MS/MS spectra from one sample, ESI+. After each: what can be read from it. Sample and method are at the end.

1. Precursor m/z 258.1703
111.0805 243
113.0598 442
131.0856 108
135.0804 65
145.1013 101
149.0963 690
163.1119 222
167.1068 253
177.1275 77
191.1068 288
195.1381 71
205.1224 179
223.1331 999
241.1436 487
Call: Likely formula C13H20O4 ([M+NH4]+, ion C13H24NO4+). Estimated probability 0.98. Observed at 378 s.

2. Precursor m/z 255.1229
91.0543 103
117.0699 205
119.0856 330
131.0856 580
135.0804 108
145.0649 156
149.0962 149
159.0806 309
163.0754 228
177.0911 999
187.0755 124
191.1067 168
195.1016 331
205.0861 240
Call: Likely formula C13H18O5 ([M+H]+, ion C13H19O5+). Estimated probability 0.90. Observed at 379 s.

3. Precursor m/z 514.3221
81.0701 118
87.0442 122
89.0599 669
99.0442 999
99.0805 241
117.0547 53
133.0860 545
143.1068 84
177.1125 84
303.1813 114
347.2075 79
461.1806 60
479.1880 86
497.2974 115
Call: Likely formula C23H44O11 ([M+NH4]+, ion C23H48NO11+). Estimated probability 0.93. Observed at 379 s.

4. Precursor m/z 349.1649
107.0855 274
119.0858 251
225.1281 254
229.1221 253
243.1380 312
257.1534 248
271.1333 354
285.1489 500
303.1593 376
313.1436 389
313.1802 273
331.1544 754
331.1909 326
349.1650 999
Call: Peaks explained: 331.1544 C19H23O5+, 313.1436 C19H21O4+, 303.1593 C18H23O4+, 285.1489 C18H21O3+, 271.1333 C17H19O3+, 243.1380 C16H19O2+. Composition C19H25O6+; not identified further. Estimated probability 1.00. Observed at 381 s.

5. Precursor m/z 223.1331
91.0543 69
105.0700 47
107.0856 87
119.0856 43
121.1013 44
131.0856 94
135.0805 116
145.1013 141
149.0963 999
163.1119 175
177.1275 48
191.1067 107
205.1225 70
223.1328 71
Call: Fragments: 191.1067 C12H15O2+, 163.1119 C11H15O+, 149.0963 C10H13O+, 135.0805 C9H11O+, 131.0856 C10H11+, 107.0856 C8H11+. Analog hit: Methyl jasmonate | CCC=CCC1C(=O)CCC1CC(=O)OC | [M+H-H2O]+ | delta +15.9949 | +O. (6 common, 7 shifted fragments) Ion formula C13H19O3+. The formula is firmer than the structure. May be an in-source fragment of scan 1. Observed at 381 s.

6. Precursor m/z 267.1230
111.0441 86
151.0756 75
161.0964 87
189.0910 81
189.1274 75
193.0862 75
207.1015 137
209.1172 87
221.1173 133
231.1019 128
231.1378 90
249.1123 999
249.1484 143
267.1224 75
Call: Fragment formulas: 249.1123 C14H17O4+, 207.1015 C12H15O3+. Likely formula C14H18O5 ([M+H]+, ion C14H19O5+). Estimated probability 0.81. Observed at 384 s.

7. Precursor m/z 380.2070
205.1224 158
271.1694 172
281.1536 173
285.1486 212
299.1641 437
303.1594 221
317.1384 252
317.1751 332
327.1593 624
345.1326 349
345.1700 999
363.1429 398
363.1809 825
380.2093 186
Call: Likely formula C20H26O6 ([M+NH4]+, ion C20H30NO6+). Estimated probability 0.96. Observed at 384 s.

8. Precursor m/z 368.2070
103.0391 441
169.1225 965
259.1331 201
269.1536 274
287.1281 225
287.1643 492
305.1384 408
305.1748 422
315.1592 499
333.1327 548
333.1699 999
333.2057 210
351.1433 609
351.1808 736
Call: Fragment formulas: 351.1808 C19H27O6+, 333.1699 C19H25O5+, 169.1225 C10H17O2+. Likely formula C19H26O6 ([M+NH4]+, ion C19H30NO6+). Estimated probability 0.96. Observed at 385 s.

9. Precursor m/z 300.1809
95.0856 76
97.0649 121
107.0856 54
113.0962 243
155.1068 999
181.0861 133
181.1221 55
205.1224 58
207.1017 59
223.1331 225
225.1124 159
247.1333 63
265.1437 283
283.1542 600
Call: Peaks explained: 283.1542 C15H23O5+, 265.1437 C15H21O4+, 155.1068 C9H15O2+. Likely formula C15H22O5 ([M+NH4]+, ion C15H26NO5+). Estimated probability 0.99. Observed at 386 s.

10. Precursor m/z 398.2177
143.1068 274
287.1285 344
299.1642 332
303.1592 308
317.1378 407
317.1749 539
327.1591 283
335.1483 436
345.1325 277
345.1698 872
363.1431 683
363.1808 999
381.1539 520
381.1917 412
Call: Likely formula C20H28O7 ([M+NH4]+, ion C20H32NO7+). Estimated probability 0.98. Observed at 387 s.

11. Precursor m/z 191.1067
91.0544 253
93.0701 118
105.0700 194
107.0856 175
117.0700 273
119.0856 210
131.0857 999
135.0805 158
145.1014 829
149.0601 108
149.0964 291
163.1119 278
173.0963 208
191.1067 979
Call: Peaks explained: 163.1119 C11H15O+, 149.0964 C10H13O+, 131.0857 C10H11+, 119.0856 C9H11+, 117.0700 C9H9+, 91.0544 C7H7+. Composition C12H15O2+; not identified further. Estimated probability 1.00. Observed at 388 s.

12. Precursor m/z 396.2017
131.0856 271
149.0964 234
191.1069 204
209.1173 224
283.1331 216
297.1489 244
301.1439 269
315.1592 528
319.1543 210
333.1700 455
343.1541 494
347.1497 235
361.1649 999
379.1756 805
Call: Peaks explained: 379.1756 C20H27O7+, 361.1649 C20H25O6+, 343.1541 C20H23O5+, 333.1700 C19H25O5+, 315.1592 C19H23O4+, 131.0856 C10H11+. Likely formula C20H26O7 ([M+NH4]+, ion C20H30NO7+). Estimated probability 0.96. Observed at 389 s.

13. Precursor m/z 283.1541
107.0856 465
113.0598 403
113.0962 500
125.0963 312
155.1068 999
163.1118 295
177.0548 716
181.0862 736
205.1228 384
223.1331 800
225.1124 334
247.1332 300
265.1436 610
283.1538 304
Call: Composition C15H23O5+; not identified further. Estimated probability 1.00. Observed at 390 s.

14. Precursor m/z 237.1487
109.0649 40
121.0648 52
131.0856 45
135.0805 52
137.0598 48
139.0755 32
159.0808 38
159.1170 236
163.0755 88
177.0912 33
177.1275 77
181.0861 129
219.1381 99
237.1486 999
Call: Likely formula C14H20O3 ([M+H]+, ion C14H21O3+). Estimated probability 0.90. Observed at 390 s.

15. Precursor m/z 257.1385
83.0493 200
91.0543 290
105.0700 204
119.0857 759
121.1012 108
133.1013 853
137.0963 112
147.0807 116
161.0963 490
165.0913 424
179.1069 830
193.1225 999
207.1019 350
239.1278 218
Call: Fragment formulas: 193.1225 C12H17O2+, 179.1069 C11H15O2+, 165.0913 C10H13O2+, 119.0857 C9H11+. Level 3: related to the [M+H]+ ion of Methyl jasmonate, CCC=CCC1C(=O)CCC1CC(=O)OC, with +O2 (+31.9898 Da). (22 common, 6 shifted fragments) Ion C13H21O5+, neutral C13H20O5. The scaffold is a hypothesis. Observed at 391 s.

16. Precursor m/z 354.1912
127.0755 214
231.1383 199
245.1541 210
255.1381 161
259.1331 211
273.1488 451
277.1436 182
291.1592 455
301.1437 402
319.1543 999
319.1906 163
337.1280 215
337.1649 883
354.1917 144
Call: Fragment formulas: 337.1649 C18H25O6+, 319.1543 C18H23O5+. Likely formula C18H24O6 ([M+NH4]+, ion C18H28NO6+). Estimated probability 0.98. Observed at 391 s.

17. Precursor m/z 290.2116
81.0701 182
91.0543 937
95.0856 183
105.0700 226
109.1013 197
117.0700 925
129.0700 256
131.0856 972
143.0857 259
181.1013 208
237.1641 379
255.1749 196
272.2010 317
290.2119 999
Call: Fragments: 237.1641 C18H21+, 131.0856 C10H11+, 117.0700 C9H9+, 91.0543 C7H7+. Composition C18H28NO2+; not identified further. Estimated probability 0.99. Observed at 391 s.

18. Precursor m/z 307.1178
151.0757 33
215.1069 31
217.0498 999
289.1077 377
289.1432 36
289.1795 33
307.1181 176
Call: Likely formula C16H18O6 ([M+H]+, ion C16H19O6+). Estimated probability 0.90. Observed at 392 s.

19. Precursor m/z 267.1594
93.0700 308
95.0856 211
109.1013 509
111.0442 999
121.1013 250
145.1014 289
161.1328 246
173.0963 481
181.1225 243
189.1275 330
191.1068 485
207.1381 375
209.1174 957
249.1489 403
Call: Composition C15H23O4+; not identified further. Estimated probability 1.00. Observed at 392 s.

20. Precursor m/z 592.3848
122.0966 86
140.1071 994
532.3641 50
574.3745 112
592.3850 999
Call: Composition C33H54NO8+; not identified further. Estimated probability 0.91. Observed at 393 s.

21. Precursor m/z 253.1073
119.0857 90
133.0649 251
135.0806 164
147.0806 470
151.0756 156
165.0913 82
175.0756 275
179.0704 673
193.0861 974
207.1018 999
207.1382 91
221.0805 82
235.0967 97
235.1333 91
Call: Composition C13H17O5+; not identified further. Estimated probability 1.00. Observed at 394 s.

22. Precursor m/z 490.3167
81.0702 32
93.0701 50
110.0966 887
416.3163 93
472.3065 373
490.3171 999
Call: Composition C28H44NO6+; not identified further. Estimated probability 1.00. Observed at 395 s.

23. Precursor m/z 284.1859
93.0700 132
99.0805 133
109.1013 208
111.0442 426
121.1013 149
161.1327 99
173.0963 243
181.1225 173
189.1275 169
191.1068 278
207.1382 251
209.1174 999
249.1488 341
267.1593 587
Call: Likely formula C15H22O4 ([M+NH4]+, ion C15H26NO4+). Estimated probability 1.00. Observed at 395 s.

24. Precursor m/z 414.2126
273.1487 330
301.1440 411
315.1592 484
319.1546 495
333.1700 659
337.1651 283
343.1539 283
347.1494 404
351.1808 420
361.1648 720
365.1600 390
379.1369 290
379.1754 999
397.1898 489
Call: Likely formula C20H28O8 ([M+NH4]+, ion C20H32NO8+). Estimated probability 0.97. Observed at 396 s.

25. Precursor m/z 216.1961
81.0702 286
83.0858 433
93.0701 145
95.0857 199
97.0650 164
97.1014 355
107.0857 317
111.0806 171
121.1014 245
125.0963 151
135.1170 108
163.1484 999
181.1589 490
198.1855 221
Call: Composition C12H26NO2+; not identified further. Estimated probability 1.00. Observed at 397 s.

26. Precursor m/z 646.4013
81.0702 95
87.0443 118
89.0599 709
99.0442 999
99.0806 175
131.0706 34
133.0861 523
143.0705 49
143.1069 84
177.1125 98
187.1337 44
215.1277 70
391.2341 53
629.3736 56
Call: Assigned ions: 99.0442 C5H7O2+, 89.0599 C4H9O2+. Likely formula C29H56O14 ([M+NH4]+, ion C29H60NO14+). Likely class: Carboxylic acids and derivatives. Estimated probability 0.98. Observed at 397 s.
Possible structures for C29H56O14 [M+NH4]+ (probability): C#CCOCCOCCOCCOCCOCCOCCOCCOCCOCCOCCOCCOCCOCCO 21%; not listed 79%

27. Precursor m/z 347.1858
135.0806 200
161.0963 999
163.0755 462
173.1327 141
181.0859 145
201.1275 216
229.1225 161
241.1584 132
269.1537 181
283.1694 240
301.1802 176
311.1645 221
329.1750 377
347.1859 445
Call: Composition C20H27O5+; not identified further. Estimated probability 1.00. Observed at 398 s.

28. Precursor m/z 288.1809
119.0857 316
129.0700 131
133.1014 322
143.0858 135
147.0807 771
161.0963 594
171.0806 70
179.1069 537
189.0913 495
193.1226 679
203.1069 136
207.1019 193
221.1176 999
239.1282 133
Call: Fragment formulas: 221.1176 C13H17O3+, 147.0807 C10H11O+. Composition C14H26NO5+; not identified further. Estimated probability 1.00. Observed at 400 s.

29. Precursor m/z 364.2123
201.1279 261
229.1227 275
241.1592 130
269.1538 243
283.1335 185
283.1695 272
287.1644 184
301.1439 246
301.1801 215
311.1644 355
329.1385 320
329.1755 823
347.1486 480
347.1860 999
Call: Likely formula C20H26O5 ([M+NH4]+, ion C20H30NO5+). Estimated probability 0.99. Observed at 400 s.

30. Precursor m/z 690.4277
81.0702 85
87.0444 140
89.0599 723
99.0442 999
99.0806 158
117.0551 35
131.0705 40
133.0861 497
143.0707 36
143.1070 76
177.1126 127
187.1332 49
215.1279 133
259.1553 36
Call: Assigned ions: 99.0806 C6H11O+, 99.0442 C5H7O2+, 89.0599 C4H9O2+. Likely formula C31H60O15 ([M+NH4]+, ion C31H64NO15+). Likely class: Organooxygen compounds. Estimated probability 0.98. Observed at 402 s.
Possible structures for C31H60O15 [M+NH4]+ (probability): C#CCOCCOCCOCCOCCOCCOCCOCCOCCOCCOCCOCCOCCOCCOCCO 19%; C=CC(=O)OCCOCCOCCOCCOCCOCCOCCOCCOCCOCCOCCOCCOCCOCC 6%; not listed 75%

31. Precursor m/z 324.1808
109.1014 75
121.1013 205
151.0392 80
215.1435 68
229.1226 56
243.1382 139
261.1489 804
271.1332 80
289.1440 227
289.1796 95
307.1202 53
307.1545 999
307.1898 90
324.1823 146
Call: Peaks explained: 307.1545 C17H23O5+, 289.1440 C17H21O4+, 271.1332 C17H19O3+, 261.1489 C16H21O3+, 243.1382 C16H19O2+, 151.0392 C8H7O3+. Likely formula C17H22O5 ([M+NH4]+, ion C17H26NO5+). Estimated probability 0.98. Observed at 406 s.

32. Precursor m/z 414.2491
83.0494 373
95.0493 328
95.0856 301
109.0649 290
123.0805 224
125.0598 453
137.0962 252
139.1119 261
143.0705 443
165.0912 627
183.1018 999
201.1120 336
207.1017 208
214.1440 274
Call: Main product ions: 183.1018 C10H15O3+, 165.0912 C10H13O2+, 125.0598 C7H9O2+. Likely formula C21H35NO7 ([M+H]+, ion C21H36NO7+). Estimated probability 0.90. Observed at 407 s.

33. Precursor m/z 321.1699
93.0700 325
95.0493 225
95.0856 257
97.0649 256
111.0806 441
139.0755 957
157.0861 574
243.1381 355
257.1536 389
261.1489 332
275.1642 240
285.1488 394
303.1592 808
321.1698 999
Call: Assigned ions: 303.1592 C18H23O4+, 157.0861 C8H13O3+, 139.0755 C8H11O2+. Composition C18H25O5+; not identified further. Estimated probability 1.00. Observed at 407 s.

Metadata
Source given for the study: Ocean Environmental Samples
Instrument: Q Exactive
Method: Q Exactive
Setting: ocean, CCE P2107 cruise
Title: 220420 CCEP2107JA EnvMetabOrbi
Tags: Ocean
Accession: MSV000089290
